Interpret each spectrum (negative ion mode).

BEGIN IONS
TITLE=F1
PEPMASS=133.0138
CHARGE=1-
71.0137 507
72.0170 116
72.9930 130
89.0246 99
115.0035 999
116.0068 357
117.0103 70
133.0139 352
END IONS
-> Neutral formula C4H6O5 ([M-H]-); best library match Malic acid, SMILES O=C(O)CC(O)C(=O)O. Isomers are not excluded. Belongs to Organic acids and derivatives > Hydroxy acids and derivatives. Observed at 78 s. Energy setting: 40.
Peaks: m/z 133.0139 C4H5O5- (precursor) | m/z 115.0035 C4H3O4- (H2O lost) | m/z 89.0246 C3H5O3- (CO2 lost) | m/z 72.9930 C2HO3- (C2H4O2 lost) | m/z 71.0137 C3H3O2- (CH2O3 lost)

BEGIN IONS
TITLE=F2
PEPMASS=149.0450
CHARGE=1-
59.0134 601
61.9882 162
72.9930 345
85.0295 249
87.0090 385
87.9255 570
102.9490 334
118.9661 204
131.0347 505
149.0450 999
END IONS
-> The ion is C5H9O5-. Observed at 66 s. Energy setting: 40.
Peaks: m/z 149.0450 C5H9O5- (precursor) | m/z 131.0347 C5H7O4- (H2O lost) | m/z 87.0090 C3H3O3- (C2H6O2 lost) | m/z 85.0295 C4H5O2- (CH2O2 + H2O lost) | m/z 72.9930 C2HO3- (C3H8O2 lost) | m/z 59.0134 C2H3O2- (C3H6O3 lost)

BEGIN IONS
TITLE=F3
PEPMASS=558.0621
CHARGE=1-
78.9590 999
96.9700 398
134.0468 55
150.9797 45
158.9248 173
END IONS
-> [M-H]- of Adenosine 5'-diphosphoribose (C15H23N5O14P2); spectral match. Nc1ncnc2c1ncn2C1OC(COP(=O)(O)OP(=O)(O)OCC(O)C(O)C(O)C=O)C(O)C1O Ambiguous: Nc1ncnc2c1ncn2C1OC(COP(=O)(O)OP(=O)(O)OCC2OC(O)C(O)C2O)C(O)C1O fits too. (Nucleosides, nucleotides, and analogues > Purine nucleotides). Observed at 87 s. Energy setting: 40.
Peaks: m/z 150.9797 C3H4O5P- | m/z 134.0468 C5H4N5- | m/z 96.9700 H2O4P- | m/z 78.9590 O3P-

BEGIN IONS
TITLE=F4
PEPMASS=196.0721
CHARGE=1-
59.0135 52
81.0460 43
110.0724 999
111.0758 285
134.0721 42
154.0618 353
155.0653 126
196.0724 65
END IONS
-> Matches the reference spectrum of N-Acetylhistidine. Formula C8H11N3O3, ion [M-H]-, structure CC(=O)NC(Cc1cnc[nH]1)C(=O)O. Class: Organic acids and derivatives / Carboxylic acids and derivatives. Observed at 79 s. Energy setting: 40.
Peaks: m/z 196.0724 C8H10N3O3- (precursor) | m/z 154.0618 C6H8N3O2- (C2H2O lost) | m/z 134.0721 C7H8N3- (CH2O3 lost) | m/z 110.0724 C5H8N3- (C3H2O3 lost) | m/z 81.0460 C4H5N2- from *Cc1cnc[nH]1 | m/z 59.0135 C2H3O2- acetate or sugar cross-ring ion

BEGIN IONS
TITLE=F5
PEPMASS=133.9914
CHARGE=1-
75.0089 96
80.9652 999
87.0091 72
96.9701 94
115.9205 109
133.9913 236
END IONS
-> Ion C3H4NO3S-, likely [M-H]- of C3H5NO3S; structure open. Observed at 67 s. Energy setting: 40.
Peaks: m/z 133.9913 C3H4NO3S- (precursor) | m/z 87.0091 C3H3O3- (HNS lost) | m/z 80.9652 HO3S- (C3H3N lost) | m/z 75.0089 C2H3O3- (CHNS lost)
Possible structures for C3H5NO3S [M-H]- (probability): 0.28 2-cyanoethanesulfonic acid, N#CCCS(=O)(=O)O | 0.72 none of these

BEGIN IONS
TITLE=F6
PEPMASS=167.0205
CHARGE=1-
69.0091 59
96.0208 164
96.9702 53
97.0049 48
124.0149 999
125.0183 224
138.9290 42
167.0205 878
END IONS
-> Putatively Uric acid (C5H4N4O3, [M-H]-): O=c1[nH]c(=O)c2[nH]c(=O)[nH]c2[nH]1 Isomers are not excluded. Compound class: Organoheterocyclic compounds / Imidazopyrimidines. Observed at 145 s. Energy setting: 40.
Peaks: m/z 167.0205 C5H3N4O3- (precursor) | m/z 124.0149 C4H2N3O2- (HNCO lost) | m/z 97.0049 C3HN2O2- (C2H2N2O lost) | m/z 96.0208 C3H2N3O- (C2HNO2 lost) | m/z 69.0091 C2HN2O- (C3H2N2O2 lost)

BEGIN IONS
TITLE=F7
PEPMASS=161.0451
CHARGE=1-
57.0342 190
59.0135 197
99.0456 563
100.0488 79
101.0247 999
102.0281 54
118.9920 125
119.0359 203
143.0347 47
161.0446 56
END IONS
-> The ion is C6H9O5-. Class: Fatty Acyls. Observed at 221 s. Energy setting: 40.
Peaks: m/z 161.0446 C6H9O5- (precursor) | m/z 143.0347 C6H7O4- (H2O lost) | m/z 101.0247 C4H5O3- (C2H4O2 lost) | m/z 99.0456 C5H7O2- (CH2O3 lost) | m/z 59.0135 C2H3O2- (C4H6O3 lost) | m/z 57.0342 C3H5O- (C3H4O4 lost)

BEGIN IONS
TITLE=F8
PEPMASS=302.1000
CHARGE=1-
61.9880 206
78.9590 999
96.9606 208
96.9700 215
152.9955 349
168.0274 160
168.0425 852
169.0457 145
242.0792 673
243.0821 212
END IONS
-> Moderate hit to Glycero-3-phosphocholine, O(CC[N+](C)(C)C)P(=O)([O-])OCC(O)CO; C8H20NO6P as [M+HCOO]-. The formula is firmer than the structure. (Lipids and lipid-like molecules / Glycerophospholipids). Observed at 57 s. Energy setting: 40.
Peaks: m/z 242.0792 C7H17NO6P- (C2H4O2 lost) | m/z 168.0425 C4H11NO4P- (C5H10O4 lost) | m/z 152.9955 C3H6O5P- (C6H15NO3 lost) | m/z 96.9700 H2O4P- | m/z 78.9590 O3P-

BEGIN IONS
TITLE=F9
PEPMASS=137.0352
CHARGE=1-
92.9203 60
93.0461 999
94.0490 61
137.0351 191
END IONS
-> Ion C6H5N2O2-, likely [M-H]- of C6H6N2O2; structure open. Observed at 181 s. Energy setting: 40.
Peaks: m/z 137.0351 C6H5N2O2- (precursor) | m/z 93.0461 C5H5N2- (CO2 lost)
Possible structures for C6H6N2O2 [M-H]- (probability): 0.12 Urocanic acid, O=C(O)C=Cc1cnc[nH]1 | 0.06 2-aminonicotinic acid, Nc1ncccc1C(=O)O | 0.05 2-(2H-pyrimidin-5-ylidene)acetic acid, O=C(O)C=C1C=NCN=C1 | 0.04 1H-1,4-diazepine-2-carboxylic acid, O=C(O)C1=CN=CC=CN1 | 0.73 none of these

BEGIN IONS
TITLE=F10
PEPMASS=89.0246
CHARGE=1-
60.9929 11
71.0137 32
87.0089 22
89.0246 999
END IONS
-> Ion C3H5O3-, likely [M-H]- of C3H6O3; structure open. Observed at 98 s. Energy setting: 40.
Peaks: m/z 89.0246 C3H5O3- (precursor) | m/z 71.0137 C3H3O2- (H2O lost) | m/z 60.9929 CHO3- (C2H4 lost)
Possible structures for C3H6O3 [M-H]- (probability): 0.14 Lactic acid, CC(O)C(=O)O | 0.11 Dihydroxyacetone, O=C(CO)CO | 0.05 Glyceraldehyde, O=CC(O)CO | 0.04 3,3-dihydroxypropanal, O=CCC(O)O | 0.04 prop-2-ene-1,1,2-triol, C=C(O)C(O)O | 0.62 none of these

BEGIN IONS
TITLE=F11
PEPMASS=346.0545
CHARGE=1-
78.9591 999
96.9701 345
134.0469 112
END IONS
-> Putatively adenosine 5'-monophosphate (C10H14N5O7P, [M-H]-): Nc1ncnc2c1ncn2C1OC(COP(=O)(O)O)C(O)C1O Alternative with the same formula: 2'-Deoxyguanosine 5'-monophosphate (Nc1nc(=O)c2ncn(C3CC(O)C(COP(=O)(O)O)O3)c2[nH]1). Compound class: Nucleosides, nucleotides, and analogues / Purine nucleotides. Observed at 128 s. Energy setting: 40.
Peaks: m/z 134.0469 C5H4N5- | m/z 96.9701 H2O4P- | m/z 78.9591 O3P-

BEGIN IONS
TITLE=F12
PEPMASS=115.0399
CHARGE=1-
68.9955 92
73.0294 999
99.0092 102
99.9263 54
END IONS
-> The ion is C5H7O3-. Observed at 175 s. Energy setting: 40.
Peaks: m/z 99.0092 C4H3O3- (CH4 lost) | m/z 73.0294 C3H5O2- (C2H2O lost)

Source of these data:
Sample origin: Caenorhabditis elegans
Method: negative mode
Fraction: 4-4.5 min
Treatment: heat shock
Sample: fractionation: fraction 4-4.5 min
Dataset: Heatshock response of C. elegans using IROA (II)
